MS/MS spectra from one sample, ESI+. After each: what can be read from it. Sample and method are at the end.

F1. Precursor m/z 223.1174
Top, >70%: 99.0440 [C5H7O2+ loss of C4H12O4] | Mid, 10-30%: 73.0284 [C3H5O2+ loss of C6H14O4], 89.0597 [C4H9O2+ loss of C5H10O4], 117.0547 [C5H9O3+ loss of C4H10O3], 149.0235, 223.1152 [C9H19O6+ precursor] | Low, <10%: 55.0181 [C3H3O+ loss of C6H16O5], 59.0311, 59.0493 [C3H7O+ loss of C6H12O5], 97.8571, 98.9688, 179.1253, 205.1053
Interpretation: C9H19O6+; most likely C9H18O6 as [M+H]+. No structure assigned. Elutes at 200 s.
Candidates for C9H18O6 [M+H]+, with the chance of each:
O=C(CCOCCOCCO)OCCO (in silico) (7%)
O=C(CCO)OCCOCCOCCO (in silico) (7%)
2-[1,1-bis(2-hydroxyethoxy)prop-1-en-2-yloxy]ethanol, CC(OCCO)=C(OCCO)OCCO (5%)
other (81%)

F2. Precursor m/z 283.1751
Top, >70%: 89.0597 [C4H9O2+ loss of C8H18O5] | Mid, 10-30%: 99.0439 [C5H7O2+ loss of C7H20O5], 133.0858 [C6H13O3+ loss of C6H14O4], 177.1120 [C8H17O4+ loss of C4H10O3], 283.1750 [C12H27O7+ precursor] | Low, <10%: 57.0701 [C4H9+], 63.9682, 97.9608
Interpretation: The ion is C12H27O7+. Class: Organooxygen compounds. Elutes at 212 s.

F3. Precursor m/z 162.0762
Top, >70%: 106.0134 [C2H4NO4+ loss of C4H8] | High, 30-70%: 88.0028 [C2H2NO3+ loss of C4H10O] | Mid, 10-30%: 117.9797, 134.0448 [C4H8NO4+ loss of C2H4] | Low, <10%: 116.9716, 123.1380
Interpretation: C6H12NO4+; most likely C6H11NO4 as [M+H]+. No structure assigned. Elutes at 229 s.
Candidates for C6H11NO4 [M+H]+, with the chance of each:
ethyl N-ethoxycarbonylcarbamate, CCOC(=O)NC(=O)OCC (35%)
1,2-diethoxy-1-nitroethene, CCOC=C(OCC)[N+](=O)[O-] (3%)
other (62%)

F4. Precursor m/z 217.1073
Top, >70%: 111.0441 [C6H7O2+ loss of C4H10O3], 155.0702 [C8H11O3+ loss of C2H6O2], 173.0806 [C8H13O4+ loss of C2H4O], 217.1069 [C10H17O5+ precursor] | High, 30-70%: 83.0490 [C5H7O+ loss of C5H10O4] | Mid, 10-30%: 55.0544 [C4H7+ loss of C6H10O5], 89.0596 [C4H9O2+ loss of C6H8O3], 101.0596 [C5H9O2+ loss of C5H8O3], 127.0757 [C7H11O2+ loss of C3H6O3], 199.0961 [C10H15O4+ loss of H2O] | Low, <10%: 59.0492 [C3H7O+ loss of C7H10O4], 113.0597 [C6H9O2+ loss of C4H8O3]
Interpretation: The ion is C10H17O5+. Elutes at 260 s.

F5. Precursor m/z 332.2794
Top, >70%: 203.1278 [C10H19O4+ loss of C8H19N], 259.1898 [C14H27O4+ from *OC(=O)CCCCCCCCC(=O)OCCCC] | High, 30-70%: 121.1010 [C9H13+], 139.1118 [C9H15O+ loss of C9H23NO3] | Mid, 10-30%: 67.0544 [C5H7+], 69.0699 [C5H9+], 81.0700 [C6H9+], 93.0698 [C7H9+], 97.1013 [C7H13+], 157.1225 [C9H17O2+ from *CCCCC(=O)OCCCC], 315.2536 [C18H35O4+ loss of NH3] | Low, <10%: 55.0542 [C4H7+], 97.0650 [C6H9O+], 167.1061 [C10H15O2+ loss of C8H23NO2]
Interpretation: Dibutyl sebacate, CCCCOC(=O)CCCCCCCCC(=O)OCCCC; C18H34O4, [M+NH4]+. No standard was run. Class: Fatty Acyls. Elutes at 269 s.
Candidates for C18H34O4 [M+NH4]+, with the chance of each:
Dibutyl sebacate, CCCCOC(=O)CCCCCCCCC(=O)OCCCC (94%)
other (6%)

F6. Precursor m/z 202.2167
Top, >70%: 142.1592 [C9H20N+ loss of C3H8O], 202.2166 [C12H28NO+ precursor] | High, 30-70%: 100.1117 [C6H14N+ loss of C6H14O] | Low, <10%: 184.2060 [C12H26N+ loss of H2O]
Interpretation: C12H28NO+; most likely C12H27NO as [M+H]+. No structure assigned. Class: Organonitrogen compounds. Elutes at 290 s.
Candidates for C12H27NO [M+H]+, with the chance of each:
4-(dibutylamino)butan-2-ol, CCCCN(CCCC)CCC(C)O (in silico) (11%)
other (89%)

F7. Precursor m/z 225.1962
Top, >70%: 225.1955 [C13H25N2O+ precursor] | High, 30-70%: 94.0732, 100.1119 [C6H14N+ from *NC1CCCCC1] | Mid, 10-30%: 57.0701 [C4H9+ loss of C9H16N2O], 61.0399, 79.0541 [C6H7+ loss of C7H18N2O], 80.0576, 83.0852 [C6H11+ from *C1CCCCC1], 93.0699 [C7H9+ loss of C6H16N2O], 116.9722, 117.9797, 161.9692, 166.0578, 210.1250
Interpretation: Dicyclohexylurea, O=C(NC1CCCCC1)NC1CCCCC1; C13H24N2O, [M+H]+. No standard was run. Class: Organic carbonic acids and derivatives. Elutes at 362 s.
Candidates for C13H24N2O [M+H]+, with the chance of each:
Dicyclohexylurea, O=C(NC1CCCCC1)NC1CCCCC1 (90%)
other (10%)

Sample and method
Instrument: Q Exactive
Run type: blank
Study: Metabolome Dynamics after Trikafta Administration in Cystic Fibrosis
